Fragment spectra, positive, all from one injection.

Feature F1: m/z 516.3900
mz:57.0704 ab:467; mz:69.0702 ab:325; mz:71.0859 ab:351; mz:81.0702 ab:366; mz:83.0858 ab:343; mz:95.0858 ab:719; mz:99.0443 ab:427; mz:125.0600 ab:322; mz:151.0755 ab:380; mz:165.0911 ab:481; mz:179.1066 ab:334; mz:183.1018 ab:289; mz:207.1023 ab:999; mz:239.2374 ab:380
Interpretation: Ion C28H54NO7+, likely [M+NH4]+ of C28H50O7; structure open. Confidence 0.95. Observed at 318 s.
Fragment ions: 239.2374 C16H31O+; 207.1023 C12H15O3+; 183.1018 C10H15O3+; 179.1066 C11H15O2+; 165.0911 C10H13O2+; 151.0755 C9H11O2+; 125.0600 C7H9O2+; 99.0443 C5H7O2+; 95.0858 C7H11+; 83.0858 C6H11+; 81.0702 C6H9+; 71.0859 C5H11+; 69.0702 C5H9+; 57.0704 C4H9+

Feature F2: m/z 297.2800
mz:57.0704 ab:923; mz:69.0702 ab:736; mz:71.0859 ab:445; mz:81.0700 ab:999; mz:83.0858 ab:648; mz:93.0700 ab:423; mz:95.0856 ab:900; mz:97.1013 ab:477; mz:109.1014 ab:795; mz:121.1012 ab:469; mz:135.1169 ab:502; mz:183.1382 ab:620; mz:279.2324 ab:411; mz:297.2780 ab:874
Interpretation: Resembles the [M+H]+ spectrum of FA 18:1 (m/z 283.2632); the precursor differs by +CH2. 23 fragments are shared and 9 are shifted. Likely C19H36O2, observed as [M+H]+. Suggests one more CH2 (methylated form or homolog). The formula is firmer than the structure. Observed at 302 s.
Fragment ions: 297.2780 C19H37O2+ (precursor); 135.1169 C10H15+ (loss of C9H22O2); 121.1012 C9H13+ (loss of C10H24O2); 109.1014 C8H13+ (loss of C11H24O2); 97.1013 C7H13+; 95.0856 C7H11+; 93.0700 C7H9+; 83.0858 C6H11+; 81.0700 C6H9+; 71.0859 C5H11+; 69.0702 C5H9+; 57.0704 C4H9+

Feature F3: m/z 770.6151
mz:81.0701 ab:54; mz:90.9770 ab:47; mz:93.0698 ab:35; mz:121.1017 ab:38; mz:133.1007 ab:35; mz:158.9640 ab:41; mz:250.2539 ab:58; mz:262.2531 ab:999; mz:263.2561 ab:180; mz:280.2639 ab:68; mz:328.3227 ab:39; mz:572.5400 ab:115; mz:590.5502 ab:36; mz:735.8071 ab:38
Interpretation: Lipid HexCer 38:2;O3 (C44H83NO9, [M+H]+); chains and positions are not fixed. Confidence 0.95. Observed at 391 s.
Fragment ions: 572.5400 C38H70NO2+ (loss of C6H14O7); 280.2639 C18H34NO+; 262.2531 C18H32N+; 250.2539 C17H32N+; 81.0701 C6H9+

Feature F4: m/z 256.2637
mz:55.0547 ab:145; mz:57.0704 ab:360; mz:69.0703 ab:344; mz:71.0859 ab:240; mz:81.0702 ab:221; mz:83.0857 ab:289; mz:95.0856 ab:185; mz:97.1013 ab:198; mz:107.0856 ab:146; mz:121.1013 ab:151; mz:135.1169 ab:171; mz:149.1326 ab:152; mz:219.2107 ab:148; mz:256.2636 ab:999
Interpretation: Ion C16H34NO+, likely [M+H]+ of C16H33NO; structure open. Confidence 0.75. Observed at 293 s.
Fragment ions: 256.2636 C16H34NO+ (precursor); 135.1169 C10H15+ (loss of C6H19NO); 121.1013 C9H13+ (loss of C7H21NO); 107.0856 C8H11+ (loss of C8H23NO); 97.1013 C7H13+ (loss of C9H21NO); 95.0856 C7H11+ (loss of C9H23NO); 83.0857 C6H11+ (loss of C10H23NO); 81.0702 C6H9+ (loss of C10H25NO); 71.0859 C5H11+ (loss of C11H23NO); 69.0703 C5H9+ (loss of C11H25NO); 57.0704 C4H9+ (loss of C12H25NO); 55.0547 C4H7+
Ranked candidates for C16H33NO [M+H]+: Palmitamide, CCCCCCCCCCCCCCCC(N)=O, p=23%; something else, p=77%

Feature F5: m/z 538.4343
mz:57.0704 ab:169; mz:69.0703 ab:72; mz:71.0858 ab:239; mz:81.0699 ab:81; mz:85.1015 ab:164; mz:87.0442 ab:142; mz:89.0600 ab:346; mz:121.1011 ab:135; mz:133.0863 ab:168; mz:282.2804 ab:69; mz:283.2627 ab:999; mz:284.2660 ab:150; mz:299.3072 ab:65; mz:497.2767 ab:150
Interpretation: Ion C28H60NO8+, likely [M+NH4]+ of C28H56O8; structure open. Confidence 0.92. Observed at 313 s.
Fragment ions: 283.2627 C18H35O2+; 282.2804 C18H36NO+; 121.1011 C9H13+; 87.0442 C4H7O2+; 85.1015 C6H13+; 81.0699 C6H9+; 71.0858 C5H11+; 69.0703 C5H9+; 57.0704 C4H9+
Ranked candidates for C28H56O8 [M+NH4]+: CCCCCCCCCCCCCCCC(=O)OCCOCCOCCOCCOCCOCCO, p=18%; something else, p=82%

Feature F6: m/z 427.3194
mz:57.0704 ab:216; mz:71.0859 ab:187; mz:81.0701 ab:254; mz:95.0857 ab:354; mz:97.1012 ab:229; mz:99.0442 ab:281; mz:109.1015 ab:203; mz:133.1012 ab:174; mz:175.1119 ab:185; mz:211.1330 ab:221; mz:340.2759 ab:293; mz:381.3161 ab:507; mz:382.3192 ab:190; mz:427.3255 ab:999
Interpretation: No annotation. Observed at 299 s.

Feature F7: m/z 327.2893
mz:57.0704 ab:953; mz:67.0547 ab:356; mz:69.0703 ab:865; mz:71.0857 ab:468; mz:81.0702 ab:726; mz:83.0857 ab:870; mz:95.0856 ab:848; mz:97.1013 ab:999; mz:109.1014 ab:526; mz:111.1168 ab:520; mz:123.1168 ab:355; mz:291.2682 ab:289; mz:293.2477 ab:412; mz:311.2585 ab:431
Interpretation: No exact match. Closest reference: Methyl 12-hydroxyoctadecanoate, CCCCCCC(O)CCCCCCCCCCC(=O)OC ([M+H]+ 315.2894), shifted by +12.0000 (+C). (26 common, 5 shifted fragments) Formula C20H38O3, [M+H]+. The formula is firmer than the structure. Observed at 293 s.
Fragment ions: 123.1168 C9H15+; 111.1168 C8H15+; 109.1014 C8H13+; 97.1013 C7H13+; 95.0856 C7H11+; 83.0857 C6H11+; 81.0702 C6H9+; 71.0857 C5H11+; 69.0703 C5H9+; 67.0547 C5H7+; 57.0704 C4H9+

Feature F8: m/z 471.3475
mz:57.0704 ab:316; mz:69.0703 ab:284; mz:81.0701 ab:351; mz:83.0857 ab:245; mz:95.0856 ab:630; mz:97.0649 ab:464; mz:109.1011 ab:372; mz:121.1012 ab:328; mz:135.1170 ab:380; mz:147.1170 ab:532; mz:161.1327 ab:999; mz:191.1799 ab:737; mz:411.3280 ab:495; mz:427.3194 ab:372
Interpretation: Composition C30H47O4+; not identified further. Class: Prenol lipids. Confidence 0.98. Observed at 300 s.
Fragment ions: 427.3194 C28H43O3+ (loss of C2H4O); 411.3280 C28H43O2+ (loss of C2H4O2); 191.1799 C14H23+; 161.1327 C12H17+; 147.1170 C11H15+; 135.1170 C10H15+; 121.1012 C9H13+; 109.1011 C8H13+; 97.0649 C6H9O+; 95.0856 C7H11+; 83.0857 C6H11+; 81.0701 C6H9+; 69.0703 C5H9+; 57.0704 C4H9+

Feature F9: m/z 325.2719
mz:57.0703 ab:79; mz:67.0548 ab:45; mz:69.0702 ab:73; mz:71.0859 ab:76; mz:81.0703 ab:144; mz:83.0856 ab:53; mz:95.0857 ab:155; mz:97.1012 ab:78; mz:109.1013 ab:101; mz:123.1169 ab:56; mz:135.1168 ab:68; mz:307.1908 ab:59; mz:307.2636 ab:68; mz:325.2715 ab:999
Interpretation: Composition C20H37O3+; not identified further. Confidence 0.95. Observed at 305 s.
Fragment ions: 325.2715 C20H37O3+ (precursor); 307.2636 C20H35O2+ (loss of H2O); 135.1168 C10H15+ (loss of C10H22O3); 123.1169 C9H15+; 109.1013 C8H13+; 97.1012 C7H13+; 95.0857 C7H11+; 83.0856 C6H11+; 81.0703 C6H9+; 71.0859 C5H11+; 69.0702 C5H9+; 67.0548 C5H7+; 57.0703 C4H9+

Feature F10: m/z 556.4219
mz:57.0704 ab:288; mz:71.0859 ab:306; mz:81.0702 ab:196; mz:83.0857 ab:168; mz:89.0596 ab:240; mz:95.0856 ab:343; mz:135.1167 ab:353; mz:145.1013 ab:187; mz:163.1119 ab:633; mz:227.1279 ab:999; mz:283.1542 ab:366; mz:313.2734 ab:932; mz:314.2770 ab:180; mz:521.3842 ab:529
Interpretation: Ion C31H58NO7+, likely [M+NH4]+ of C31H54O7; structure open. Class: Glycerolipids. Confidence 0.98. Observed at 326 s.
Fragment ions: 521.3842 C31H53O6+ (loss of H2O + NH3); 313.2734 C19H37O3+; 283.1542 C15H23O5+; 227.1279 C12H19O4+; 163.1119 C11H15O+; 145.1013 C11H13+; 135.1167 C10H15+; 95.0856 C7H11+; 83.0857 C6H11+; 81.0702 C6H9+; 71.0859 C5H11+; 57.0704 C4H9+

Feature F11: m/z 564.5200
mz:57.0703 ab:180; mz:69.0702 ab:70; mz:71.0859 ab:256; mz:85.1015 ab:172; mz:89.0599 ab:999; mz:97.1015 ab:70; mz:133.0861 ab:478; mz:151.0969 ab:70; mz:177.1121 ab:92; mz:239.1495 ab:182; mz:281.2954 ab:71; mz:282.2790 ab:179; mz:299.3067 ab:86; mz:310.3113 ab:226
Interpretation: Composition C32H70NO6+; not identified further. Class: Organooxygen compounds. Confidence 0.98. Observed at 386 s.
Fragment ions: 310.3113 C20H40NO+; 282.2790 C18H36NO+; 239.1495 C10H23O6+; 151.0969 C6H15O4+; 97.1015 C7H13+; 85.1015 C6H13+; 71.0859 C5H11+; 69.0702 C5H9+; 57.0703 C4H9+

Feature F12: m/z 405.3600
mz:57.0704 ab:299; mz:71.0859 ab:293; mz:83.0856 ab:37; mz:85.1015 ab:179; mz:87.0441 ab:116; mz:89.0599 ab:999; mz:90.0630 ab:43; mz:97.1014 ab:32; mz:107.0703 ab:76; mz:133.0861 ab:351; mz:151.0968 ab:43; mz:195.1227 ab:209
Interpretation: Ion C23H49O5+, likely [M+H]+ of C23H48O5; structure open. Class: Organooxygen compounds. Confidence 0.99. Observed at 316 s.
Fragment ions: 195.1227 C8H19O5+; 151.0968 C6H15O4+; 107.0703 C4H11O3+; 87.0441 C4H7O2+; 85.1015 C6H13+; 71.0859 C5H11+; 57.0704 C4H9+
Ranked candidates for C23H48O5 [M+H]+: 2-[2-[2-(2-pentadecoxyethoxy)ethoxy]ethoxy]ethanol, CCCCCCCCCCCCCCCOCCOCCOCCOCCO, p=30%; CC(C)CCCC(C)CCCC(C)CCOCCOCCOCCOCCO, p=4%; something else, p=66%

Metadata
Source: Homo sapiens
Instrument: Q Exactive
Study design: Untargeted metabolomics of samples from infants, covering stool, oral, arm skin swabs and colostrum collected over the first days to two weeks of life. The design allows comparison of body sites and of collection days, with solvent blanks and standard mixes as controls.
Sample: material: arm skin swab; method: C18 reverse phase, positive ESI, Q Exactive; extract: ethanol-water (9:1); time: day 3
